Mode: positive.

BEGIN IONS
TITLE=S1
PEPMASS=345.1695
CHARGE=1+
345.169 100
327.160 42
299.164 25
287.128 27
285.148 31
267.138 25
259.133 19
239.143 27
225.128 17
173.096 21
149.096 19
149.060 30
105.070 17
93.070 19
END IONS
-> The ion is C20H25O5+. Estimated probability 1.00. RT 466 s.
Peak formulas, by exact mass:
  93.070 C7H9+
  105.070 C8H9+
  149.060 C9H9O2+
  149.096 C10H13O+
  173.096 C12H13O+
  225.128 C16H17O+
  239.143 C17H19O+
  259.133 C16H19O3+ loss of C4H6O2
  267.138 C18H19O2+ loss of C2H6O3
  287.128 C17H19O4+ loss of C3H6O
  299.164 C19H23O3+ loss of CH2O2
  327.160 C20H23O4+ loss of H2O
  345.169 C20H25O5+ precursor

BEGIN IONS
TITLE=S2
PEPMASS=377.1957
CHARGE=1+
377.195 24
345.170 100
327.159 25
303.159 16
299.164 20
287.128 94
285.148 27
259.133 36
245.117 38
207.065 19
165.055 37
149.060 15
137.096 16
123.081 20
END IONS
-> The ion is C21H29O6+. Estimated probability 1.00. RT 466 s.
Peak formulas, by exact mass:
  123.081 C8H11O+
  137.096 C9H13O+
  149.060 C9H9O2+
  165.055 C9H9O3+
  207.065 C11H11O4+
  245.117 C15H17O3+
  259.133 C16H19O3+
  285.148 C18H21O3+ loss of C3H8O3
  287.128 C17H19O4+ loss of C4H10O2
  327.159 C20H23O4+ loss of CH6O2
  345.170 C20H25O5+ loss of CH4O
  377.195 C21H29O6+ precursor

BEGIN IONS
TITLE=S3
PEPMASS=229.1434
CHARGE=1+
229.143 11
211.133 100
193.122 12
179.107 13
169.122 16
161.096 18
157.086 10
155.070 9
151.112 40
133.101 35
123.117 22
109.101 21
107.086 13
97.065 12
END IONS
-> Ion C12H21O4+, likely [M+H]+ of C12H20O4; structure open. Estimated probability 0.99. RT 467 s.
Peak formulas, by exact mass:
  97.065 C6H9O+
  107.086 C8H11+
  109.101 C8H13+
  123.117 C9H15+
  133.101 C10H13+ loss of C2H8O4
  151.112 C10H15O+ loss of C2H6O3
  155.070 C8H11O3+ loss of C4H10O
  157.086 C8H13O3+ loss of C4H8O
  161.096 C11H13O+ loss of CH8O3
  169.122 C10H17O2+ loss of C2H4O2
  179.107 C11H15O2+ loss of CH6O2
  193.122 C12H17O2+ loss of 2 H2O
  211.133 C12H19O3+ loss of H2O
  229.143 C12H21O4+ precursor

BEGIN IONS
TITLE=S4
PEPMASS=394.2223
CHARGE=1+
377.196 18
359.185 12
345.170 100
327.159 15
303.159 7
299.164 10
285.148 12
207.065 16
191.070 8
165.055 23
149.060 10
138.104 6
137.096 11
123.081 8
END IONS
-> Ion C21H32NO6+, likely [M+NH4]+ of C21H28O6; structure open. Estimated probability 0.99. RT 468 s.
Peak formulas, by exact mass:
  123.081 C8H11O+
  137.096 C9H13O+
  149.060 C9H9O2+
  165.055 C9H9O3+
  191.070 C11H11O3+
  207.065 C11H11O4+
  285.148 C18H21O3+
  327.159 C20H23O4+ loss of CH9NO2
  345.170 C20H25O5+ loss of CH7NO
  359.185 C21H27O5+ loss of H2O + NH3
  377.196 C21H29O6+ loss of NH3

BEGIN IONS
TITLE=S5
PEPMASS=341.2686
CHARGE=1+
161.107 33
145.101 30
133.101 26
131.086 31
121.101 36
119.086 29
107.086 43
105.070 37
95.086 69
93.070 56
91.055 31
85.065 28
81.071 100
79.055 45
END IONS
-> Ion C20H37O4+, likely [M+H]+ of C20H36O4; structure open. Estimated probability 0.87. RT 468 s.
Peak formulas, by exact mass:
  79.055 C6H7+
  81.071 C6H9+
  85.065 C5H9O+
  91.055 C7H7+
  93.070 C7H9+
  95.086 C7H11+
  105.070 C8H9+
  107.086 C8H11+
  119.086 C9H11+
  121.101 C9H13+
  131.086 C10H11+
  133.101 C10H13+
  145.101 C11H13+

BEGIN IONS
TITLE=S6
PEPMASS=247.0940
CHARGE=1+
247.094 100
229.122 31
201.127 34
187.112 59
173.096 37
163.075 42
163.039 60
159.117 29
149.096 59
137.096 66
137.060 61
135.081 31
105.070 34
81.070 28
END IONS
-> Ion C12H16NaO4+, likely [M+Na]+ of C12H16O4; structure open. Estimated probability 0.98. RT 468 s.
Peak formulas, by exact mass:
  81.070 C6H9+
  105.070 C8H9+
  135.081 C9H11O+
  137.060 C8H9O2+
  137.096 C9H13O+
  149.096 C10H13O+ loss of C2H3NaO3
  163.039 C9H7O3+ loss of C3H9NaO
  163.075 C10H11O2+ loss of C2H5NaO2
  173.096 C12H13O+ loss of H3NaO3
  247.094 C12H16NaO4+ precursor

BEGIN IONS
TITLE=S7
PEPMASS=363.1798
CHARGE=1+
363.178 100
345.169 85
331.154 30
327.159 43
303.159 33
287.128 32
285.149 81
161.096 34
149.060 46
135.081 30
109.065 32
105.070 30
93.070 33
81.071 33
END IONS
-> Ion C20H27O6+, likely [M+H]+ of C20H26O6; structure open. Estimated probability 0.87. RT 469 s.
Peak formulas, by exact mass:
  81.071 C6H9+
  93.070 C7H9+
  105.070 C8H9+
  109.065 C7H9O+
  135.081 C9H11O+
  149.060 C9H9O2+
  161.096 C11H13O+
  285.149 C18H21O3+ loss of C2H6O3
  287.128 C17H19O4+ loss of C3H8O2
  303.159 C18H23O4+ loss of C2H4O2
  327.159 C20H23O4+ loss of 2 H2O
  331.154 C19H23O5+ loss of CH4O
  345.169 C20H25O5+ loss of H2O
  363.178 C20H27O6+ precursor

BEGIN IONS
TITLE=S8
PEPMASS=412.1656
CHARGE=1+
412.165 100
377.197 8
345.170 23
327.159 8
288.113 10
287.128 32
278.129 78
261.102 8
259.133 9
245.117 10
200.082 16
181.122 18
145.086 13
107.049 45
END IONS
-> [M+H]+ of C25H21N3O3: Coelenteramide, O=C(Cc1ccc(O)cc1)Nc1ncc(-c2ccc(O)cc2)nc1Cc1ccccc1, or an isomer much like it. Estimated probability 0.99. RT 470 s.
Peak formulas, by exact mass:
  107.049 C7H7O+
  145.086 C7H13O3+
  200.082 C11H10N3O+
  245.117 C15H17O3+
  261.102 C17H13N2O+
  278.129 C17H16N3O+
  287.128 C15H17N3O3+•
  288.113 C18H14N3O+
  412.165 C25H22N3O3+ precursor
Chance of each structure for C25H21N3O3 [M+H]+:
  Coelenteramide, O=C(Cc1ccc(O)cc1)Nc1ncc(-c2ccc(O)cc2)nc1Cc1ccccc1 (50%)
  other (50%)

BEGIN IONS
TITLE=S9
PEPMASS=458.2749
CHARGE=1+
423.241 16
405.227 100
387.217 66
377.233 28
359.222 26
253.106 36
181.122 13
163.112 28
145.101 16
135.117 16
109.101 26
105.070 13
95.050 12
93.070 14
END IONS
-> The ion is C23H40NO8+. Estimated probability 0.91. RT 470 s.
Peak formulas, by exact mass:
  93.070 C7H9+
  95.050 C6H7O+
  105.070 C8H9+
  109.101 C8H13+
  135.117 C10H15+
  145.101 C11H13+
  163.112 C11H15O+
  181.122 C11H17O2+
  359.222 C22H31O4+ loss of CH9NO4
  377.233 C22H33O5+ loss of CH7NO3
  387.217 C23H31O5+ loss of H9NO3
  405.227 C23H33O6+ loss of 2 H2O + NH3

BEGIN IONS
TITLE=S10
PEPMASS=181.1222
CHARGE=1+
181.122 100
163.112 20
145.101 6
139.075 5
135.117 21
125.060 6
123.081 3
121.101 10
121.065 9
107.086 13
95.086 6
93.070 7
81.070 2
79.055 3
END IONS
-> C11H16O2, seen as [M+H]+. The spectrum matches Dihydroactinidiolide, CC1(C)CCCC2(C)OC(=O)C=C12 (MSI level 2). Isomers are not excluded. Compound class: Benzofurans. Possibly an in-source product of S8. RT 471 s.
Peak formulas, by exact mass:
  79.055 C6H7+
  81.070 C6H9+
  93.070 C7H9+ loss of C4H8O2
  95.086 C7H11+ loss of C4H6O2
  107.086 C8H11+ loss of C3H6O2
  121.065 C8H9O+ loss of C3H8O
  121.101 C9H13+ loss of C2H4O2
  123.081 C8H11O+ loss of C3H6O
  125.060 C7H9O2+ loss of C4H8
  135.117 C10H15+ loss of CH2O2
  139.075 C8H11O2+ loss of C3H6
  145.101 C11H13+ loss of 2 H2O
  163.112 C11H15O+ loss of H2O
  181.122 C11H17O2+ precursor

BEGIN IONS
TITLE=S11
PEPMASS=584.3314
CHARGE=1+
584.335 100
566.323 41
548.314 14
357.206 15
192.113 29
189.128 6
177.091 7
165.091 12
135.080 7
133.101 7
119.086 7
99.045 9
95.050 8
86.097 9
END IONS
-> The ion is C32H46N3O7+. Estimated probability 0.93. RT 473 s.
Peak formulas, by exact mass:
  86.097 C5H12N+
  95.050 C6H7O+
  99.045 C5H7O2+
  119.086 C9H11+
  133.101 C10H13+
  135.080 C9H11O+
  165.091 C10H13O2+
  177.091 C11H13O2+
  189.128 C13H17O+
  192.113 C10H14N3O+
  357.206 C22H29O4+
  548.314 C32H42N3O5+ loss of 2 H2O
  566.323 C32H44N3O6+ loss of H2O
  584.335 C32H46N3O7+ precursor
Chance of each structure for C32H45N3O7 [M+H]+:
  CCNC(CCC1=CCNC(N)=C1)COc1cc(C2CC(O)CC(CCc3ccc(O)c(OC)c3)O2)cc(OC)c1O (10%)
  other (90%)

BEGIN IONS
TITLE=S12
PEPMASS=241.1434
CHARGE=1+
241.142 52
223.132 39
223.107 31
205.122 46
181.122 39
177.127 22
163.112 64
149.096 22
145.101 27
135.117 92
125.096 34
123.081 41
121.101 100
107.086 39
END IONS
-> No confident match or formula. RT 474 s.

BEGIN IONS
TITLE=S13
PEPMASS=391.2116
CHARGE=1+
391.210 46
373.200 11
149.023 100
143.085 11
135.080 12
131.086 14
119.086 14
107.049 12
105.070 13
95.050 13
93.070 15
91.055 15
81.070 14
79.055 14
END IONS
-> The ion is C22H31O6+. Another ion of the same compound would help confirm this. Estimated probability 0.91. RT 475 s.
Peak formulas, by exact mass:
  79.055 C6H7+
  81.070 C6H9+
  91.055 C7H7+
  93.070 C7H9+
  95.050 C6H7O+
  105.070 C8H9+
  107.049 C7H7O+
  119.086 C9H11+
  131.086 C10H11+
  135.080 C9H11O+
  143.085 C11H11+
  149.023 C8H5O3+
  391.210 C22H31O6+ precursor

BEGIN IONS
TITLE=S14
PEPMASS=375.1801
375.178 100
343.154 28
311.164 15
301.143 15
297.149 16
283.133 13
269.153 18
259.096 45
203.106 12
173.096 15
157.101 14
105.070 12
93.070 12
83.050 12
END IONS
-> Unknown. RT 476 s.

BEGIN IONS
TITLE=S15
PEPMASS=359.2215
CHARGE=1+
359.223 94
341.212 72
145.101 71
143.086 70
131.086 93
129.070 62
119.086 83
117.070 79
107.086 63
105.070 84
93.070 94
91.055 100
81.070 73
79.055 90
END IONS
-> Ion C22H31O4+, likely [M+H]+ of C22H30O4; structure open. Estimated probability 0.96. RT 479 s.
Peak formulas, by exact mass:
  79.055 C6H7+
  81.070 C6H9+
  91.055 C7H7+
  93.070 C7H9+
  105.070 C8H9+
  107.086 C8H11+
  117.070 C9H9+
  119.086 C9H11+
  129.070 C10H9+
  131.086 C10H11+
  143.086 C11H11+
  145.101 C11H13+
  341.212 C22H29O3+ loss of H2O
  359.223 C22H31O4+ precursor
Chance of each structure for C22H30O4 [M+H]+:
  Canrenoic acid, CC12CCC(=O)C=C1C=CC1C2CCC2(C)C1CCC2(O)CCC(=O)O (24%)
  13-epi-13-J4-NeuroP, CCC1C(=O)C=CC1C=CC(O)CC=CCC=CCC=CCCC(=O)O (4%)
  other (72%)

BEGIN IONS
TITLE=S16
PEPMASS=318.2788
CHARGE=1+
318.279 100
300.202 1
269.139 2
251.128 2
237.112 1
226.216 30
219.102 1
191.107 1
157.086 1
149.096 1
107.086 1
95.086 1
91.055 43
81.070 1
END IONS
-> Ion C21H36NO+, likely [M]+ of C21H36NO; structure open. Estimated probability 0.91. RT 480 s.
Peak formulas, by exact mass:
  91.055 C7H7+
  226.216 C14H28NO+ loss of C7H8
  318.279 C21H36NO+ precursor
Chance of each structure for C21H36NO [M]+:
  CC(=O)CCCCCCCCCC[N+](C)(C)Cc1ccccc1 (in silico) (18%)
  other (82%)

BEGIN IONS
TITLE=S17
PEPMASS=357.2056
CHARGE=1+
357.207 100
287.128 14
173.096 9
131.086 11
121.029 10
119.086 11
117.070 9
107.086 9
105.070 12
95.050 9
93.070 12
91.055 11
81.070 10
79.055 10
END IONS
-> The ion is C22H29O4+. Estimated probability 1.00. RT 480 s.
Peak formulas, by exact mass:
  79.055 C6H7+
  81.070 C6H9+
  91.055 C7H7+
  93.070 C7H9+
  95.050 C6H7O+
  105.070 C8H9+
  107.086 C8H11+
  117.070 C9H9+
  119.086 C9H11+
  121.029 C7H5O2+
  131.086 C10H11+
  173.096 C12H13O+
  287.128 C17H19O4+ loss of C5H10
  357.207 C22H29O4+ precursor

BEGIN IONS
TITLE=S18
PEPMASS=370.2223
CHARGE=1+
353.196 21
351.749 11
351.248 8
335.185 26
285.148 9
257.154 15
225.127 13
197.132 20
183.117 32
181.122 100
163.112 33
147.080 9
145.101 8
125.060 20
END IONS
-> Ion C19H32NO6+, likely [M+NH4]+ of C19H28O6; structure open. Estimated probability 0.96. RT 482 s.
Peak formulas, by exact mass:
  125.060 C7H9O2+
  145.101 C11H13+
  147.080 C10H11O+
  163.112 C11H15O+
  181.122 C11H17O2+
  183.117 C14H15+
  197.132 C15H17+
  225.127 C16H17O+
  257.154 C17H21O2+
  285.148 C18H21O3+ loss of CH11NO3
  335.185 C19H27O5+ loss of H2O + NH3
  353.196 C19H29O6+ loss of NH3

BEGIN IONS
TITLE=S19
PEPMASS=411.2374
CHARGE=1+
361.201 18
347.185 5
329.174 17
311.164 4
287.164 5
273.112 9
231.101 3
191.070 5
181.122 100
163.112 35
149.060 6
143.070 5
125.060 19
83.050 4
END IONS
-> Ion C22H35O7+, likely [M+H]+ of C22H34O7; structure open. Estimated probability 0.91. RT 482 s.
Peak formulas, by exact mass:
  83.050 C5H7O+
  125.060 C7H9O2+
  143.070 C7H11O3+
  149.060 C9H9O2+
  163.112 C11H15O+
  181.122 C11H17O2+
  191.070 C11H11O3+
  329.174 C20H25O4+ loss of C2H10O3
  347.185 C20H27O5+ loss of C2H8O2
  361.201 C21H29O5+ loss of CH6O2

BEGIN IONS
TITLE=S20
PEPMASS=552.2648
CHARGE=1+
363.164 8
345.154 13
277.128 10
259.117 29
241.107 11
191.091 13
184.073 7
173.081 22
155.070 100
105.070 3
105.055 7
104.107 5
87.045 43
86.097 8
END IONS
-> The ion is C24H42NO13+. Likely class: Carboxylic acids and derivatives. Estimated probability 1.00. RT 483 s.
Peak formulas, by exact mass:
  87.045 C4H7O2+
  105.055 C4H9O3+
  155.070 C8H11O3+
  173.081 C8H13O4+
  191.091 C8H15O5+
  241.107 C12H17O5+
  259.117 C12H19O6+
  277.128 C12H21O7+
  345.154 C16H25O8+

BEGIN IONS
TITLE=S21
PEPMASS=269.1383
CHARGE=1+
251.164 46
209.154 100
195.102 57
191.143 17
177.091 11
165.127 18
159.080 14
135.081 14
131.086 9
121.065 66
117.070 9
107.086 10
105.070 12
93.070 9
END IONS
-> Ion C14H21O5+, likely [M+H]+ of C14H20O5; structure open. Estimated probability 0.90. RT 483 s.
Peak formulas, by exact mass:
  93.070 C7H9+
  105.070 C8H9+
  107.086 C8H11+
  117.070 C9H9+
  121.065 C8H9O+
  131.086 C10H11+
  135.081 C9H11O+
  159.080 C11H11O+
  165.127 C11H17O+
  177.091 C11H13O2+ loss of C3H8O3
  191.143 C13H19O+ loss of CH2O4
  195.102 C11H15O3+ loss of C3H6O2

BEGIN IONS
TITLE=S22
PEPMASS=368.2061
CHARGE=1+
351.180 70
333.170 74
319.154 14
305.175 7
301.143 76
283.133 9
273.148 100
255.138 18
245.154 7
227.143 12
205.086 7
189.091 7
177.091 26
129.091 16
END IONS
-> Ion C19H30NO6+, likely [M+NH4]+ of C19H26O6; structure open. Estimated probability 1.00. RT 484 s.
Peak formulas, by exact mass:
  129.091 C7H13O2+
  177.091 C11H13O2+
  189.091 C12H13O2+
  205.086 C12H13O3+
  227.143 C16H19O+
  245.154 C16H21O2+
  255.138 C17H19O2+
  273.148 C17H21O3+ loss of C2H9NO3
  283.133 C18H19O3+ loss of CH11NO3
  301.143 C18H21O4+ loss of CH9NO2
  305.175 C18H25O4+ loss of CH5NO2
  333.170 C19H25O5+ loss of H2O + NH3
  351.180 C19H27O6+ loss of NH3

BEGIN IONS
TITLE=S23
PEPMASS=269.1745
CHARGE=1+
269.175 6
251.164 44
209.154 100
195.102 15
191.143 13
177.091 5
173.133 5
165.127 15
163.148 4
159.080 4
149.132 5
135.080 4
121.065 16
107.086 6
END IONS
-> The ion is C15H25O4+. Estimated probability 1.00. RT 487 s.
Peak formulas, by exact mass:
  107.086 C8H11+
  121.065 C8H9O+
  149.132 C11H17+
  163.148 C12H19+
  165.127 C11H17O+
  173.133 C13H17+ loss of C2H8O4
  191.143 C13H19O+ loss of C2H6O3
  195.102 C11H15O3+ loss of C4H10O
  209.154 C13H21O2+ loss of C2H4O2
  251.164 C15H23O3+ loss of H2O
  269.175 C15H25O4+ precursor

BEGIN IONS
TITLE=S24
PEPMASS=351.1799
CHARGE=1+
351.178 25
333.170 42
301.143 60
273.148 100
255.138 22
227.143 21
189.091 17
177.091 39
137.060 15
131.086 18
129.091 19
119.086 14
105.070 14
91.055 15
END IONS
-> The ion is C19H27O6+. Estimated probability 1.00. Possibly an in-source product of S22. RT 487 s.
Peak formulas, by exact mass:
  91.055 C7H7+
  105.070 C8H9+
  119.086 C9H11+
  129.091 C7H13O2+
  131.086 C10H11+
  137.060 C8H9O2+
  177.091 C11H13O2+
  189.091 C12H13O2+
  227.143 C16H19O+
  255.138 C17H19O2+ loss of C2H8O4
  273.148 C17H21O3+ loss of C2H6O3
  301.143 C18H21O4+ loss of CH6O2
  333.170 C19H25O5+ loss of H2O
  351.178 C19H27O6+ precursor

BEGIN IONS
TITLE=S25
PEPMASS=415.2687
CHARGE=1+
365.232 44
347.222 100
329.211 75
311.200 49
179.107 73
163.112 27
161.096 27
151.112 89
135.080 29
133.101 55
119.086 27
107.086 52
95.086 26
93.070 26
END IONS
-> Ion C22H39O7+, likely [M+H]+ of C22H38O7; structure open. Estimated probability 0.94. RT 493 s.
Peak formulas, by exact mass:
  93.070 C7H9+
  95.086 C7H11+
  107.086 C8H11+
  119.086 C9H11+
  133.101 C10H13+
  135.080 C9H11O+
  151.112 C10H15O+
  161.096 C11H13O+
  163.112 C11H15O+
  179.107 C11H15O2+
  311.200 C21H27O2+
  329.211 C21H29O3+ loss of CH10O4
  347.222 C21H31O4+ loss of CH8O3
  365.232 C21H33O5+ loss of CH6O2

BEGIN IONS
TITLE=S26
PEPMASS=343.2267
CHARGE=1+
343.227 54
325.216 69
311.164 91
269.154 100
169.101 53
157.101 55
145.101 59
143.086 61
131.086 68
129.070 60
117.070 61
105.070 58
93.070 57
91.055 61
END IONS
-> The ion is C22H31O3+. Estimated probability 1.00. RT 495 s.
Peak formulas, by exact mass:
  91.055 C7H7+
  93.070 C7H9+
  105.070 C8H9+
  117.070 C9H9+
  129.070 C10H9+
  131.086 C10H11+
  143.086 C11H11+
  145.101 C11H13+
  157.101 C12H13+
  169.101 C13H13+
  269.154 C18H21O2+ loss of C4H10O
  343.227 C22H31O3+ precursor

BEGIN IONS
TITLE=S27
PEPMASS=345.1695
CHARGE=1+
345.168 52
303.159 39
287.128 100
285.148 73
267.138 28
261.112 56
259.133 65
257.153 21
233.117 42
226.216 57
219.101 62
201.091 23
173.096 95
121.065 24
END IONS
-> The ion is C20H25O5+. Estimated probability 1.00. RT 499 s.
Peak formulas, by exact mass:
  121.065 C8H9O+
  173.096 C12H13O+
  201.091 C13H13O2+
  219.101 C13H15O3+
  233.117 C14H17O3+
  257.153 C17H21O2+ loss of C3H4O3
  259.133 C16H19O3+ loss of C4H6O2
  261.112 C15H17O4+ loss of C5H8O
  267.138 C18H19O2+ loss of C2H6O3
  285.148 C18H21O3+ loss of C2H4O2
  287.128 C17H19O4+ loss of C3H6O
  303.159 C18H23O4+ loss of C2H2O
  345.168 C20H25O5+ precursor

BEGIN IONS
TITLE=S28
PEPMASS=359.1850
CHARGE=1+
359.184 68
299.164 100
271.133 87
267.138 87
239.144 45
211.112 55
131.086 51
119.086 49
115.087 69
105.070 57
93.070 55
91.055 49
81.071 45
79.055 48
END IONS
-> The ion is C21H27O5+. Estimated probability 0.98. RT 500 s.
Peak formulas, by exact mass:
  79.055 C6H7+
  81.071 C6H9+
  91.055 C7H7+
  93.070 C7H9+
  105.070 C8H9+
  119.086 C9H11+
  131.086 C10H11+
  211.112 C15H15O+
  239.144 C17H19O+
  267.138 C18H19O2+ loss of C3H8O3
  271.133 C17H19O3+ loss of C4H8O2
  299.164 C19H23O3+ loss of C2H4O2
  359.184 C21H27O5+ precursor
Chance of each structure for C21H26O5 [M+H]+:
  C=C1CC23CC1CCC2C1=CCC(=O)C(C)(C(=O)OC)C1C3C(=O)OC (29%)
  COC(=O)C1c2cc(C(C)=O)ccc2C2(C)CCCC(C)(C(=O)OC)C12 (4%)
  other (67%)

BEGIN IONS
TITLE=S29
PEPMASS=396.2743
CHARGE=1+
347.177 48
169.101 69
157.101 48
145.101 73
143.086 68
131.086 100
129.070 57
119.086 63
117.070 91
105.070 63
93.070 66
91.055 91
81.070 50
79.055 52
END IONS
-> The ion is C22H38NO5+. Estimated probability 1.00. RT 502 s.
Peak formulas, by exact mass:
  79.055 C6H7+
  81.070 C6H9+
  91.055 C7H7+
  93.070 C7H9+
  105.070 C8H9+
  117.070 C9H9+
  119.086 C9H11+
  129.070 C10H9+
  131.086 C10H11+
  143.086 C11H11+
  145.101 C11H13+
  157.101 C12H13+
  169.101 C13H13+

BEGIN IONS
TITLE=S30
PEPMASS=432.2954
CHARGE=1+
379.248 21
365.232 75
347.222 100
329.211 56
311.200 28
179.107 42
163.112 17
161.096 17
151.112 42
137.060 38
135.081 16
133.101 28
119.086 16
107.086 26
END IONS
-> The ion is C22H42NO7+. Estimated probability 0.97. RT 503 s.
Peak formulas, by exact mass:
  107.086 C8H11+
  119.086 C9H11+
  133.101 C10H13+
  135.081 C9H11O+
  137.060 C8H9O2+
  151.112 C10H15O+
  161.096 C11H13O+
  163.112 C11H15O+
  179.107 C11H15O2+
  329.211 C21H29O3+
  347.222 C21H31O4+ loss of CH11NO3
  365.232 C21H33O5+ loss of CH9NO2
  379.248 C22H35O5+ loss of 2 H2O + NH3

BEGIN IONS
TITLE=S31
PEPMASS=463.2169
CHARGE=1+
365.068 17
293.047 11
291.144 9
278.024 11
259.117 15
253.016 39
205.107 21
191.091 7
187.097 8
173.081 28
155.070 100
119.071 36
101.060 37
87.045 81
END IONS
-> Ion C21H35O11+, likely [M+H]+ of C21H34O11; structure open. Likely class: Carboxylic acids and derivatives. Estimated probability 0.92. RT 505 s.
Peak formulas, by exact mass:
  87.045 C4H7O2+
  101.060 C5H9O2+
  119.071 C5H11O3+
  155.070 C8H11O3+
  173.081 C8H13O4+
  187.097 C9H15O4+
  191.091 C8H15O5+
  205.107 C9H17O5+
  291.144 C13H23O7+

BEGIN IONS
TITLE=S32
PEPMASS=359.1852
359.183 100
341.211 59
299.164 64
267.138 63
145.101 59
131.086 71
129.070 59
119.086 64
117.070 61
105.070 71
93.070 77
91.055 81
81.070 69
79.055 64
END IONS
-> Not annotated. RT 510 s.

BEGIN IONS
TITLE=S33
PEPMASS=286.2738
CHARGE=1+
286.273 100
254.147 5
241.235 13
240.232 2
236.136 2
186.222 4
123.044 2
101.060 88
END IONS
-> The ion is C17H36NO2+. Estimated probability 1.00. RT 513 s.
Peak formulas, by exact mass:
  101.060 C5H9O2+
  186.222 C12H28N+
  286.273 C17H36NO2+ precursor

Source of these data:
Species named by the depositors: Lingulodinium
Mass spectrometer: Q Exactive
Preparation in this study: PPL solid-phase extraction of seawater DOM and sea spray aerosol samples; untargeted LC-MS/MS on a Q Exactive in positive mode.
Run details: method: positive mode; material: seawater dissolved organic matter (PPL extracted); setting: coastal pier, red tide bloom
Data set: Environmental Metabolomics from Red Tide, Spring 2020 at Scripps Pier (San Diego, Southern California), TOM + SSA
Tags: DOM, TOM, Environmental Metabolomics, Sea Spray Aerosols, Red Tide, Dinoflagelate
